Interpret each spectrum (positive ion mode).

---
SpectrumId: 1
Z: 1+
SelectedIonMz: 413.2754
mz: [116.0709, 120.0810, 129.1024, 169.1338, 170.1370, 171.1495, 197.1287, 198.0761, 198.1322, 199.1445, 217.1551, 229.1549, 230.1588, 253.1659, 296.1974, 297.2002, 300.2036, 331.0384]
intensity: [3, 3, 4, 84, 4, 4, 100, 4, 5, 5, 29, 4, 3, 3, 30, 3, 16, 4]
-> Likely formula C20H36N4O5 ([M+H]+, ion C20H37N4O5+). Likely class: Polypeptides. It comes off at 2.5 min.
Possible structures for C20H36N4O5 [M+H]+ (probability): CC(C)C(NC(=O)C(NC(=O)C(NC(=O)C1CCCN1)C(C)C)C(C)C)C(=O)O (in silico) (19%) | not listed (81%)
Peak assignments: 129.1024 C6H13N2O+ | 169.1338 C9H17N2O+ | 171.1495 C9H19N2O+ | 197.1287 C10H17N2O2+ | 198.0761 C9H12NO4+ | 199.1445 C10H19N2O2+ | 217.1551 C10H21N2O3+ | 296.1974 C15H26N3O3+

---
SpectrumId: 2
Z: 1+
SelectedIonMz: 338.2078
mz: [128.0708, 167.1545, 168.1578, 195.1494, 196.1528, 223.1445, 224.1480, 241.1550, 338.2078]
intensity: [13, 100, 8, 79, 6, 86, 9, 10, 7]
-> Likely formula C17H27N3O4 ([M+H]+, ion C17H28N3O4+). Likely class: Carboxylic acids and derivatives. It comes off at 2.5 min.
Peak assignments: 128.0708 C6H10NO2+ | 167.1545 C10H19N2+ | 195.1494 C11H19N2O+ | 223.1445 C12H19N2O2+ | 241.1550 C12H21N2O3+ | 338.2078 C17H28N3O4+ precursor

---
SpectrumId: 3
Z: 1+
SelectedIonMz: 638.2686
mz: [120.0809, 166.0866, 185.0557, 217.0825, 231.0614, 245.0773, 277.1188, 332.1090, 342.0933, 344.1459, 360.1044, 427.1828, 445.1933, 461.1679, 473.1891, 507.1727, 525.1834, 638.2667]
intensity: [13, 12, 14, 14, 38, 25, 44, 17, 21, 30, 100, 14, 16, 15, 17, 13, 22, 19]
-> Likely formula C28H39N5O12 ([M+H]+, ion C28H40N5O12+). Likely class: Carboxylic acids and derivatives. It comes off at 2.4 min.
Peak assignments: 120.0809 C8H10N+ | 166.0866 C9H12NO2+ | 185.0557 C7H9N2O4+ | 217.0825 C8H13N2O5+ | 231.0614 C8H11N2O6+ | 245.0773 C9H13N2O6+ | 277.1188 C14H17N2O4+ | 332.1090 C12H18N3O8+ | 342.0933 C13H16N3O8+ | 344.1459 C14H22N3O7+ | 360.1044 C13H18N3O9+ | 445.1933 C18H29N4O9+ | 461.1679 C21H25N4O8+ | 473.1891 C19H29N4O10+ | 507.1727 C22H27N4O10+ | 525.1834 C22H29N4O11+ | 638.2667 C28H40N5O12+ precursor

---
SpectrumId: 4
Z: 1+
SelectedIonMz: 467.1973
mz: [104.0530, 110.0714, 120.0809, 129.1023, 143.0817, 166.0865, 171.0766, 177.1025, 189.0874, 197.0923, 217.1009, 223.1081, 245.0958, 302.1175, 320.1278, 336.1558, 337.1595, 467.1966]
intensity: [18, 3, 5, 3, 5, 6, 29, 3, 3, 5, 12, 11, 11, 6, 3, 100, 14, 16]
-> Likely formula C21H30N4O6S ([M+H]+, ion C21H31N4O6S+). Likely class: Carboxylic acids and derivatives. It comes off at 2.5 min.
Possible structures for C21H30N4O6S [M+H]+ (probability): CSCCC(N)C(=O)N1CC(O)CC1C(=O)NCC(=O)NC(Cc1ccccc1)C(=O)O (in silico) (17%) | not listed (83%)
Peak assignments: 104.0530 C4H10NS+ | 120.0809 C8H10N+ | 143.0817 C6H11N2O2+ | 166.0865 C9H12NO2+ | 171.0766 C7H11N2O3+ | 197.0923 C9H13N2O3+ | 223.1081 C11H15N2O3+ | 336.1558 C16H22N3O5+ | 467.1966 C21H31N4O6S+ precursor

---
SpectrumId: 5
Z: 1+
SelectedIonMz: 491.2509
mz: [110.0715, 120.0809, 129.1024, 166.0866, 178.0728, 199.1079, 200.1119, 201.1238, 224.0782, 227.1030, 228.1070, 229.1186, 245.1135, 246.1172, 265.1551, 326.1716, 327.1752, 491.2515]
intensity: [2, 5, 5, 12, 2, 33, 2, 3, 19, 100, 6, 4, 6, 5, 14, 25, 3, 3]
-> Likely formula C24H34N4O7 ([M+H]+, ion C24H35N4O7+). Likely class: Polypeptides. It comes off at 2.5 min.
Possible structures for C24H34N4O7 [M+H]+ (probability): CC(C)C(NC(=O)C(CCC(=O)O)NC(=O)C1CCCN1)C(=O)NC(Cc1ccccc1)C(=O)O (in silico) (15%) | not listed (85%)
Peak assignments: 120.0809 C8H10N+ | 129.1024 C6H13N2O+ | 166.0866 C9H12NO2+ | 199.1079 C9H15N2O3+ | 227.1030 C10H15N2O4+ | 229.1186 C10H17N2O4+ | 245.1135 C10H17N2O5+ | 265.1551 C14H21N2O3+ | 326.1716 C15H24N3O5+ | 491.2515 C24H35N4O7+ precursor

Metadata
Organism or sample type: Flavobacterium sp. GV069
Mass spectrometer: Q Exactive
Run details: material: culture supernatant; method: C18 reverse phase, positive mode, Q Exactive; extract: methanol-water (1:1); strain: Flavobacterium sp. GV069; medium: R2A
Project: Populus trees 153 microbial isolates
Tags: Populus tree, Plant-microbiome
Accession: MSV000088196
